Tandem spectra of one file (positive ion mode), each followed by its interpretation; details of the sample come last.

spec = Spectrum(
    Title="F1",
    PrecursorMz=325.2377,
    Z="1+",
    msms={81.0700: (401, "C6H9+"), 83.0856: (345, "C6H11+"), 95.0855: (744, "C7H11+"), 97.1012: (291, "C7H13+"), 107.0856: (436, "C8H11+"), 109.1012: (1000, "C8H13+"), 111.0440: 378, 111.0802: (222, "C7H11O+"), 111.1168: (227, "C8H15+"), 113.0597: 230, 119.0855: (275, "C9H11+"), 121.1011: 687, 123.0804: 442, 123.1167: (361, "C9H15+"), 125.0960: (294, "C8H13O+"), 135.1168: (265, "C10H15+"), 137.0959: (410, "C9H13O+"), 139.1115: (203, "C9H15O+"), 149.1324: (279, "C11H17+"), 151.1480: 266, 159.1167: (244, "C12H15+"), 161.1325: (204, "C12H17+"), 163.1117: (230, "C11H15O+"), 177.1273: (324, "C12H17O+"), 261.2210: 218, 279.2315: 327, 289.2161: (365, "C19H29O2+ (loss of 2 H2O)"), 307.2271: (221, "C19H31O3+ (loss of H2O)")}
)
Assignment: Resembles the [M+H-H2O]+ spectrum of FA 18:2;O3 (m/z 311.2217); the precursor differs by +CH2. Ion formula C19H33O4+. The link is tentative. Retention 5.2 min.

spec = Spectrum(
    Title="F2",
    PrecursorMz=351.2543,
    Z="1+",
    msms={81.0699: (167, "C6H9+"), 93.0698: (189, "C7H9+"), 95.0855: (281, "C7H11+"), 97.0648: (90, "C6H9O+"), 99.0440: 108, 105.0699: (136, "C8H9+"), 107.0855: (264, "C8H11+"), 109.0648: (135, "C7H9O+"), 109.1011: (290, "C8H13+"), 111.0805: (100, "C7H11O+"), 119.0854: (174, "C9H11+"), 121.1011: 252, 123.0803: 1000, 123.1166: (141, "C9H15+"), 125.0959: (121, "C8H13O+"), 133.1013: (196, "C10H13+"), 135.1166: (156, "C10H15+"), 137.0960: (175, "C9H13O+"), 145.1010: (110, "C11H13+"), 147.1167: (194, "C11H15+"), 149.1325: (120, "C11H17+"), 151.1117: (90, "C10H15O+"), 159.1169: (112, "C12H15+"), 161.1325: (138, "C12H17+"), 163.1117: (91, "C11H15O+"), 259.2054: 157, 333.2428: (122, "C21H33O3+ (loss of H2O)"), 351.2535: (217, "C21H35O4+ (precursor)")}
)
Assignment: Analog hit: 6-Oxocativic acid | CC1=CC(=O)C2C(C)(C)CCCC2(C)C1CCC(C)CC(=O)O | [M+H]+ | delta +30.0106 | +CH2O. Formula C21H34O4, [M+H]+. The scaffold is a hypothesis. Retention 5.2 min.

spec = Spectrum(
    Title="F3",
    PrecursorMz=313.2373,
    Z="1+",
    msms={81.0700: (177, "C6H9+"), 83.0856: (225, "C6H11+"), 85.0648: 96, 93.0698: (62, "C7H9+"), 95.0855: (393, "C7H11+"), 97.0647: (67, "C6H9O+"), 97.1011: (105, "C7H13+"), 107.0854: (207, "C8H11+"), 109.1012: (1000, "C8H13+"), 111.1168: (83, "C8H15+"), 115.0753: 108, 119.0856: (63, "C9H11+"), 121.1011: 184, 123.1167: (326, "C9H15+"), 125.0960: (154, "C8H13O+"), 127.1116: 121, 133.1010: (64, "C10H13+"), 135.1167: (184, "C10H15+"), 137.1324: (126, "C10H17+"), 143.1066: 158, 149.1325: (185, "C11H17+"), 151.1480: (153, "C11H19+"), 171.1015: 72, 175.1481: 58, 191.1792: (138, "C14H23+"), 231.2106: (161, "C17H27+ (loss of CH6O4)"), 249.2214: (65, "C17H29O+ (loss of CH2O2 + H2O)"), 295.2263: (78, "C18H31O3+ (loss of H2O)")}
)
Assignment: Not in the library, but it fragments like Nephrosteranic acid (CCCCCCCCCCCC1OC(=O)C(C)C1C(=O)O) offset by +14.0157 = +CH2. Formula C18H32O4, [M+H]+. Treat the relationship as a lead only. Retention 5.2 min.

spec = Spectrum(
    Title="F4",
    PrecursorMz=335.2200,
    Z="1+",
    msms={81.0700: (79, "C6H9+"), 83.0856: (45, "C6H11+"), 93.0698: (74, "C7H9+"), 95.0855: (124, "C7H11+"), 107.0855: (114, "C8H11+"), 109.0648: (56, "C7H9O+"), 109.1012: (130, "C8H13+"), 111.0804: (45, "C7H11O+"), 119.0855: (68, "C9H11+"), 121.1011: 114, 123.0804: 152, 123.1168: (61, "C9H15+"), 125.0961: (61, "C8H13O+"), 133.1010: (65, "C10H13+"), 135.1167: (52, "C10H15+"), 137.0956: (50, "C9H13O+"), 145.1013: (48, "C11H13+"), 147.1168: (56, "C11H15+"), 149.0961: (45, "C10H13O+"), 149.1326: (46, "C11H17+"), 151.1120: (44, "C10H15O+"), 159.1170: (49, "C12H15+"), 163.1119: (53, "C11H15O+"), 185.1532: (72, "C11H21O2+"), 215.1253: (81, "C9H20NaO4+"), 247.2033: (67, "C15H28NaO+ (loss of C3H4O3)"), 317.2096: (120, "C18H30NaO3+ (loss of H2O)"), 335.2194: (1000, "C18H32NaO4+ (precursor)")}
)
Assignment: Composition C18H32NaO4+; not identified further. Another ion of the same compound would help confirm this. Estimated probability 0.98. Retention 5.2 min.

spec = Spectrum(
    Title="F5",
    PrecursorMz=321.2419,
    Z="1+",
    msms={81.0699: (463, "C6H9+"), 83.0856: (352, "C6H11+"), 93.0698: (425, "C7H9+"), 95.0854: (746, "C7H11+"), 105.0697: (292, "C8H9+"), 107.0854: (659, "C8H11+"), 109.1012: (897, "C8H13+"), 119.0854: (427, "C9H11+"), 121.1010: 695, 123.0803: 444, 123.1168: (414, "C9H15+"), 125.0959: (351, "C8H13O+"), 133.1010: (430, "C10H13+"), 135.0805: (304, "C9H11O+"), 135.1166: (383, "C10H15+"), 137.0960: (385, "C9H13O+"), 145.1012: (298, "C11H13+"), 147.1168: (309, "C11H15+"), 149.0960: (304, "C10H13O+"), 149.1325: (323, "C11H17+"), 159.1170: (285, "C12H15+"), 165.1275: (295, "C11H17O+"), 175.1117: (345, "C12H15O+"), 177.1272: (364, "C12H17O+"), 187.1478: (414, "C14H19+"), 275.2005: (309, "C18H27O2+ (loss of C2H6O)"), 303.2318: (859, "C20H31O2+ (loss of H2O)"), 321.2423: (1000, "C20H33O3+ (precursor)")}
)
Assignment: Composition C20H33O3+; not identified further. Estimated probability 1.00. Retention 5.2 min.

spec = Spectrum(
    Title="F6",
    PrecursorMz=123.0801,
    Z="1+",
    msms={79.0180: (34, "C5H3O+ (loss of C3H8)"), 79.0544: (20, "C6H7+ (loss of C2H4O)"), 81.0700: (187, "C6H9+ (loss of C2H2O)"), 88.0232: 17, 93.0698: (11, "C7H9+ (loss of CH2O)"), 95.0491: (14, "C6H7O+ (loss of C2H4)"), 95.0855: (62, "C7H11+ (loss of CO)"), 100.0243: 14, 105.0692: (9, "C8H9+ (loss of H2O)"), 108.0568: 6, 123.0804: 1000}
)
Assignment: Ion C8H11O+, likely [M+H]+ of C8H10O; structure open. Estimated probability 0.98. Retention 5.2 min.
Possible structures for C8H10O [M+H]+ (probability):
4-Ethylphenol, CCc1ccc(O)cc1 (5%)
1-Phenylethanol, CC(O)c1ccccc1 (5%)
2-Methylbenzyl alcohol, Cc1ccccc1CO (4%)
2,6-Xylenol, Cc1cccc(C)c1O (3%)
something else (83%)

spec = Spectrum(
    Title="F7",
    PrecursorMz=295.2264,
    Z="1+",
    msms={79.0544: (469, "C6H7+"), 81.0700: (1000, "C6H9+"), 83.0492: (290, "C5H7O+"), 83.0856: (350, "C6H11+"), 91.0542: (277, "C7H7+"), 93.0699: (771, "C7H9+"), 95.0491: (285, "C6H7O+"), 95.0855: (708, "C7H11+"), 97.0648: (238, "C6H9O+"), 97.1012: (275, "C7H13+"), 105.0699: (322, "C8H9+"), 107.0855: (525, "C8H11+"), 109.1012: (527, "C8H13+"), 119.0855: (373, "C9H11+"), 121.1011: 443, 123.0804: 165, 123.1167: (193, "C9H15+"), 125.0960: (223, "C8H13O+"), 133.1011: (306, "C10H13+"), 135.1167: (279, "C10H15+"), 137.0960: (194, "C9H13O+"), 139.1117: (338, "C9H15O+"), 147.1167: (292, "C11H15+"), 149.1324: (225, "C11H17+"), 161.1324: (201, "C12H17+"), 165.1273: (182, "C11H17O+"), 277.2161: (945, "C18H29O2+ (loss of H2O)"), 295.2265: (984, "C18H31O3+ (precursor)")}
)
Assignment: Composition C18H31O3+; not identified further. Estimated probability 1.00. Retention 5.2 min.

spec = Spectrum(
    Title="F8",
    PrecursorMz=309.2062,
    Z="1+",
    msms={81.0700: (444, "C6H9+"), 85.0648: (241, "C5H9O+"), 93.0699: (391, "C7H9+"), 95.0855: (746, "C7H11+"), 97.0648: (233, "C6H9O+"), 105.0699: (245, "C8H9+"), 107.0855: (538, "C8H11+"), 109.0649: (288, "C7H9O+"), 109.1011: (667, "C8H13+"), 111.0442: (265, "C6H7O2+"), 111.0804: (250, "C7H11O+"), 119.0855: (396, "C9H11+"), 121.1011: 577, 123.0804: 1000, 123.1167: (371, "C9H15+"), 125.0962: (309, "C8H13O+"), 133.1011: (325, "C10H13+"), 135.1167: (249, "C10H15+"), 137.0961: (400, "C9H13O+"), 139.1116: (302, "C9H15O+"), 147.1169: (276, "C11H15+"), 149.0961: (224, "C10H13O+"), 151.1117: (412, "C10H15O+"), 163.1118: (290, "C11H15O+"), 193.1223: (234, "C12H17O2+"), 273.1853: (322, "C18H25O2+ (loss of 2 H2O)"), 291.1959: (894, "C18H27O3+ (loss of H2O)"), 309.2058: (434, "C18H29O4+ (precursor)")}
)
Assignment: Composition C18H29O4+; not identified further. Estimated probability 1.00. Retention 5.3 min.

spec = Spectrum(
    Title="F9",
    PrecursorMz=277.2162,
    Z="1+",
    msms={79.0544: (183, "C6H7+"), 81.0700: (239, "C6H9+"), 83.0856: (74, "C6H11+"), 91.0541: (112, "C7H7+"), 93.0699: (441, "C7H9+"), 95.0491: (54, "C6H7O+"), 95.0855: (208, "C7H11+"), 105.0699: (123, "C8H9+"), 107.0855: (302, "C8H11+"), 109.1012: (141, "C8H13+"), 111.0804: (55, "C7H11O+"), 119.0855: (146, "C9H11+"), 121.1011: 226, 123.0804: 57, 123.1168: (57, "C9H15+"), 133.1011: (133, "C10H13+"), 135.1167: (228, "C10H15+"), 145.1010: (54, "C11H13+"), 147.1167: (125, "C11H15+"), 149.1325: (175, "C11H17+"), 151.1117: (50, "C10H15O+"), 161.1325: (102, "C12H17+"), 163.1481: (76, "C12H19+"), 171.1168: 49, 175.1480: (63, "C13H19+"), 241.1950: (64, "C18H25+ (loss of 2 H2O)"), 259.2057: (119, "C18H27O+ (loss of H2O)"), 277.2162: (1000, "C18H29O2+ (precursor)")}
)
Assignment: Composition C18H29O2+; not identified further. Estimated probability 1.00. Retention 5.3 min.

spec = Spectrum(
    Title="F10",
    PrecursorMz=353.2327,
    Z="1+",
    msms={79.0543: (215, "C6H7+"), 81.0700: (586, "C6H9+"), 83.0856: (277, "C6H11+"), 85.0648: (244, "C5H9O+"), 93.0699: (454, "C7H9+"), 95.0855: (826, "C7H11+"), 97.0648: (303, "C6H9O+"), 99.0441: (188, "C5H7O2+"), 105.0697: (231, "C8H9+"), 107.0856: (664, "C8H11+"), 109.0649: (285, "C7H9O+"), 109.1012: (1000, "C8H13+"), 111.0805: (363, "C7H11O+"), 119.0855: (423, "C9H11+"), 121.1010: 624, 123.0805: 733, 123.1167: (494, "C9H15+"), 125.0962: (319, "C8H13O+"), 133.1012: (363, "C10H13+"), 135.0805: (224, "C9H11O+"), 135.1168: (364, "C10H15+"), 137.0961: (418, "C9H13O+"), 149.1327: (323, "C11H17+"), 159.1170: (264, "C12H15+"), 161.1330: (204, "C12H17+"), 163.1116: (189, "C11H15O+"), 335.2212: (323, "C20H31O4+ (loss of H2O)"), 353.2314: (441, "C20H33O5+ (precursor)")}
)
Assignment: Composition C20H33O5+; not identified further. Another ion of the same compound would help confirm this. Estimated probability 0.97. Retention 5.3 min.

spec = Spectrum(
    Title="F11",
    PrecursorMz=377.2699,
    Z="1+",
    msms={81.0700: (599, "C6H9+"), 93.0698: (596, "C7H9+"), 95.0855: (961, "C7H11+"), 99.0441: 560, 105.0699: (396, "C8H9+"), 107.0855: (863, "C8H11+"), 109.0647: (427, "C7H9O+"), 109.1012: (966, "C8H13+"), 119.0853: (607, "C9H11+"), 121.1012: 736, 123.0803: 1000, 123.1164: (471, "C9H15+"), 125.0961: 638, 127.1117: 431, 133.1009: (518, "C10H13+"), 135.0801: (440, "C9H11O+"), 135.1166: (494, "C10H15+"), 137.0960: (388, "C9H13O+"), 145.1013: (366, "C11H13+"), 147.1168: (510, "C11H15+"), 149.0961: (476, "C10H13O+"), 149.1324: (496, "C11H17+"), 163.1117: (520, "C11H15O+"), 165.1271: (343, "C11H17O+"), 173.1328: (364, "C13H17+"), 189.1273: (402, "C13H17O+"), 359.2586: (627, "C23H35O3+ (loss of H2O)"), 377.2689: (732, "C23H37O4+ (precursor)")}
)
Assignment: Level 3: related to the [M+H]+ ion of a known compound, CC1=C(CCC(C)CC(=O)O)C2(C)CCCC(C)(C)C2C(=O)C1, with +C3H4O (+56.0262 Da). Formula C23H36O4, [M+H]+. The scaffold is a hypothesis. Retention 5.3 min.

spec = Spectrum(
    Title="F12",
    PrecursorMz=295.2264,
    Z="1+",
    msms={79.0544: (400, "C6H7+"), 81.0700: (798, "C6H9+"), 83.0856: (346, "C6H11+"), 91.0542: (325, "C7H7+"), 93.0699: (766, "C7H9+"), 95.0492: (276, "C6H7O+"), 95.0855: (770, "C7H11+"), 97.0648: (239, "C6H9O+"), 97.1012: (267, "C7H13+"), 105.0699: (358, "C8H9+"), 107.0856: (601, "C8H11+"), 109.1012: (592, "C8H13+"), 111.0805: (216, "C7H11O+"), 119.0855: (417, "C9H11+"), 121.1012: 561, 123.0804: 394, 123.1168: (264, "C9H15+"), 125.0962: (283, "C8H13O+"), 133.1011: (425, "C10H13+"), 135.1169: (363, "C10H15+"), 137.0961: (273, "C9H13O+"), 147.1169: (271, "C11H15+"), 149.1325: (325, "C11H17+"), 151.1116: (314, "C10H15O+"), 161.1325: (234, "C12H17+"), 165.1274: (219, "C11H17O+"), 277.2161: (1000, "C18H29O2+ (loss of H2O)"), 295.2260: (815, "C18H31O3+ (precursor)")}
)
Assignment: Composition C18H31O3+; not identified further. Estimated probability 1.00. Retention 5.3 min.

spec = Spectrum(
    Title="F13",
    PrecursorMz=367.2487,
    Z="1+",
    msms={79.0544: (321, "C6H7+"), 81.0699: (601, "C6H9+"), 83.0856: (367, "C6H11+"), 93.0700: (601, "C7H9+"), 95.0492: (316, "C6H7O+"), 95.0856: (916, "C7H11+"), 97.0648: (349, "C6H9O+"), 99.0804: 346, 107.0855: (790, "C8H11+"), 109.0646: (421, "C7H9O+"), 109.1012: (1000, "C8H13+"), 119.0855: (483, "C9H11+"), 121.1010: 784, 123.0804: 829, 123.1167: (543, "C9H15+"), 125.0960: (646, "C8H13O+"), 133.1010: (481, "C10H13+"), 135.1166: (527, "C10H15+"), 137.0961: (535, "C9H13O+"), 145.1012: (341, "C11H13+"), 147.1165: (381, "C11H15+"), 151.1115: (429, "C10H15O+"), 159.1169: (329, "C12H15+"), 163.1118: (350, "C11H15O+"), 275.2006: (354, "C18H27O2+ (loss of C3H8O3)"), 293.2105: (871, "C18H29O3+ (loss of C3H6O2)"), 349.2368: (338, "C21H33O4+ (loss of H2O)"), 367.2483: (598, "C21H35O5+ (precursor)")}
)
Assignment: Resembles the [M+H-H2O]+ spectrum of FA 18:2;O3 (m/z 311.2217); the precursor differs by +C3H4O. Ion formula C21H35O5+. Treat the relationship as a lead only. Retention 5.3 min.

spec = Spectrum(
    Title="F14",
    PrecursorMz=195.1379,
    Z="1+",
    msms={79.0544: (358, "C6H7+"), 81.0700: (1000, "C6H9+"), 83.0492: (250, "C5H7O+"), 85.0649: (556, "C5H9O+"), 91.0542: (229, "C7H7+"), 93.0699: (724, "C7H9+"), 95.0491: (170, "C6H7O+"), 95.0855: (470, "C7H11+"), 97.0648: (229, "C6H9O+ (loss of C6H10O)"), 101.0597: (375, "C5H9O2+ (loss of C7H10)"), 105.0699: (164, "C8H9+ (loss of C4H10O2)"), 107.0855: (683, "C8H11+ (loss of C4H8O2)"), 109.0647: (220, "C7H9O+ (loss of C5H10O)"), 109.1013: (185, "C8H13+ (loss of C4H6O2)"), 111.0804: (199, "C7H11O+ (loss of C5H8O)"), 119.0855: (195, "C9H11+ (loss of C3H8O2)"), 121.0647: (169, "C8H9O+ (loss of C4H10O)"), 121.1011: 508, 131.0855: (250, "C10H11+ (loss of C2H8O2)"), 133.1012: (312, "C10H13+ (loss of C2H6O2)"), 135.0804: (187, "C9H11O+ (loss of C3H8O)"), 135.1168: (731, "C10H15+ (loss of C2H4O2)"), 137.0960: (356, "C9H13O+ (loss of C3H6O)"), 149.1325: (382, "C11H17+ (loss of CH2O2)"), 151.1119: (246, "C10H15O+ (loss of C2H4O)"), 159.1169: (589, "C12H15+ (loss of 2 H2O)"), 177.1274: (457, "C12H17O+ (loss of H2O)"), 195.1376: (667, "C12H19O2+ (precursor)")}
)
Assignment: Composition C12H19O2+; not identified further. Estimated probability 1.00. Retention 5.3 min.

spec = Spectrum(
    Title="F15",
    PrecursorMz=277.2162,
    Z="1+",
    msms={79.0544: (197, "C6H7+"), 81.0700: (265, "C6H9+"), 83.0856: (87, "C6H11+"), 91.0542: (116, "C7H7+"), 93.0699: (422, "C7H9+"), 95.0855: (363, "C7H11+"), 105.0698: (149, "C8H9+"), 107.0855: (370, "C8H11+"), 109.1012: (243, "C8H13+"), 119.0855: (182, "C9H11+"), 121.1011: 266, 123.0804: 91, 123.1167: (95, "C9H15+"), 125.0961: (68, "C8H13O+"), 133.1012: (174, "C10H13+"), 135.1167: (266, "C10H15+"), 137.0959: (73, "C9H13O+"), 145.1010: (74, "C11H13+"), 147.1167: (165, "C11H15+"), 149.1325: (199, "C11H17+"), 159.1168: (82, "C12H15+"), 161.1325: (139, "C12H17+"), 163.1480: (79, "C12H19+"), 171.1168: 69, 175.1480: (76, "C13H19+"), 241.1950: (72, "C18H25+ (loss of 2 H2O)"), 259.2056: (135, "C18H27O+ (loss of H2O)"), 277.2162: (1000, "C18H29O2+ (precursor)")}
)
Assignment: Composition C18H29O2+; not identified further. Class: Prenol lipids. Estimated probability 1.00. Retention 5.4 min.

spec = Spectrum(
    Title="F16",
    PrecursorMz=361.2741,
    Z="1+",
    msms={81.0701: (518, "C6H9+"), 85.0649: (332, "C5H9O+"), 93.0699: (630, "C7H9+"), 95.0855: (898, "C7H11+"), 99.0441: (263, "C5H7O2+"), 105.0700: (319, "C8H9+"), 107.0855: (878, "C8H11+"), 109.0648: (266, "C7H9O+"), 109.1012: (651, "C8H13+"), 111.0804: (244, "C7H11O+"), 111.1169: (209, "C8H15+"), 119.0856: (400, "C9H11+"), 121.1012: 1000, 123.0804: 480, 123.1168: (286, "C9H15+"), 125.0960: (387, "C8H13O+"), 131.0854: (220, "C10H11+"), 133.1010: (328, "C10H13+"), 135.1168: (497, "C10H15+"), 139.1116: (261, "C9H15O+"), 145.1011: (332, "C11H13+"), 147.1167: (475, "C11H15+"), 149.0962: (278, "C10H13O+"), 149.1325: (773, "C11H17+"), 159.1168: (241, "C12H15+"), 161.1326: (233, "C12H17+"), 173.1325: (234, "C13H17+"), 189.1275: (357, "C13H17O+")}
)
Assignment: Composition C23H37O3+; not identified further. Estimated probability 0.99. Retention 5.4 min.

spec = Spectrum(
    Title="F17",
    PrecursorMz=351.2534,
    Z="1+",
    msms={81.0700: (473, "C6H9+"), 83.0855: (265, "C6H11+"), 93.0698: (331, "C7H9+"), 95.0855: (813, "C7H11+"), 97.0648: (235, "C6H9O+"), 107.0855: (586, "C8H11+"), 109.0647: (254, "C7H9O+"), 109.1011: (942, "C8H13+"), 111.0440: 240, 111.0804: (309, "C7H11O+"), 119.0855: (339, "C9H11+"), 121.1012: 642, 123.0803: 1000, 123.1167: (512, "C9H15+"), 125.0960: (314, "C8H13O+"), 133.1009: (377, "C10H13+"), 135.1167: (336, "C10H15+"), 137.0961: (690, "C9H13O+"), 147.1168: (336, "C11H15+"), 149.1326: (299, "C11H17+"), 151.1118: (290, "C10H15O+"), 159.1168: (226, "C12H15+"), 161.1325: (267, "C12H17+"), 163.1117: (230, "C11H15O+"), 305.2470: (246, "C20H33O2+ (loss of CH2O2)"), 315.2312: (392, "C21H31O2+ (loss of 2 H2O)"), 333.2415: (719, "C21H33O3+ (loss of H2O)"), 351.2527: (365, "C21H35O4+ (precursor)")}
)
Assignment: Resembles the [M+H]+ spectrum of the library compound (CC1=C(CCC(C)CC(=O)O)C2(C)CCCC(C)(C)C2C(=O)C1, m/z 321.2424); the precursor differs by +CH2O. Likely C21H34O4, observed as [M+H]+. The formula is firmer than the structure. Retention 5.4 min.

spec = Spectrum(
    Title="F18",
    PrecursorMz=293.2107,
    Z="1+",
    msms={81.0700: (218, "C6H9+"), 83.0856: (112, "C6H11+"), 93.0699: (172, "C7H9+"), 95.0491: (275, "C6H7O+"), 95.0855: (329, "C7H11+"), 105.0699: (106, "C8H9+"), 107.0854: (223, "C8H11+"), 109.0648: (122, "C7H9O+"), 109.1012: (419, "C8H13+"), 119.0856: (179, "C9H11+"), 121.1011: 210, 123.0804: 221, 123.1167: (135, "C9H15+"), 125.0960: (105, "C8H13O+"), 133.1012: (142, "C10H13+"), 135.1168: (122, "C10H15+"), 137.0961: (179, "C9H13O+"), 145.1012: (112, "C11H13+"), 149.0961: (149, "C10H13O+"), 149.1326: (119, "C11H17+"), 151.1117: (384, "C10H15O+"), 155.1064: (95, "C9H15O2+"), 159.1168: (106, "C12H15+"), 163.1117: (150, "C11H15O+"), 165.1275: (95, "C11H17O+"), 177.1272: (99, "C12H17O+"), 275.2005: (230, "C18H27O2+ (loss of H2O)"), 293.2108: (1000, "C18H29O3+ (precursor)")}
)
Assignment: Composition C18H29O3+; not identified further. Class: Fatty Acyls. Estimated probability 1.00. Retention 5.4 min.

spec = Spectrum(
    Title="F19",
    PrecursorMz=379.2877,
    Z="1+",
    msms={81.0700: (228, "C6H9+"), 83.0856: (142, "C6H11+"), 85.0649: (168, "C5H9O+"), 93.0698: (294, "C7H9+"), 95.0855: (431, "C7H11+"), 105.0699: (148, "C8H9+"), 107.0855: (496, "C8H11+"), 109.0647: (152, "C7H9O+"), 109.1012: (627, "C8H13+"), 111.0802: (155, "C7H11O+"), 119.0855: (269, "C9H11+"), 121.1012: 437, 123.0803: 342, 123.1168: (229, "C9H15+"), 125.0960: (1000, "C8H13O+"), 133.1012: (259, "C10H13+"), 135.1167: (253, "C10H15+"), 137.0959: (158, "C9H13O+"), 145.1011: (153, "C11H13+"), 147.1167: (264, "C11H15+"), 149.0961: (171, "C10H13O+"), 149.1324: (333, "C11H17+"), 159.1169: (131, "C12H15+"), 167.0703: 369, 189.1272: 182, 209.1170: 299, 338.1079: 491, 361.2744: 133}
)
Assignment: C20H43O4S+ fits the precursor and fragments; [M+H]+ of C20H42O4S. Structure not assigned. Retention 5.4 min.

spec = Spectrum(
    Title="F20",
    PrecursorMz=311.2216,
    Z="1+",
    msms={79.0543: (155, "C6H7+"), 81.0700: (354, "C6H9+"), 83.0856: (192, "C6H11+"), 91.0540: (120, "C7H7+"), 93.0699: (244, "C7H9+"), 95.0490: (214, "C6H7O+"), 95.0855: (427, "C7H11+"), 97.1011: (209, "C7H13+"), 99.0804: (154, "C6H11O+"), 105.0697: (114, "C8H9+"), 107.0855: (292, "C8H11+"), 109.1012: (503, "C8H13+"), 111.0804: (141, "C7H11O+"), 119.0855: (234, "C9H11+"), 121.1010: 211, 123.0805: 204, 123.1168: (168, "C9H15+"), 125.0959: (238, "C8H13O+"), 133.1010: (149, "C10H13+"), 135.1167: (142, "C10H15+"), 137.0959: (349, "C9H13O+"), 141.0909: (168, "C8H13O2+"), 149.0960: (117, "C10H13O+"), 149.1324: (126, "C11H17+"), 151.1116: (125, "C10H15O+"), 195.1375: (111, "C12H19O2+"), 275.2004: (256, "C18H27O2+ (loss of 2 H2O)"), 293.2108: (1000, "C18H29O3+ (loss of H2O)")}
)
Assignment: Composition C18H31O4+; not identified further. Class: Fatty Acyls. Estimated probability 1.00. Retention 5.5 min.

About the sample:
Organism listed for the study: Homo sapiens
Instrument: Q Exactive
Study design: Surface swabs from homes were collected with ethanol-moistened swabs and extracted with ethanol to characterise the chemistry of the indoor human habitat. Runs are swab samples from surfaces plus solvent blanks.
Extract: ethanol
Material: surface swab
Setting: house
Data set: Homechem LCMS data
Accession: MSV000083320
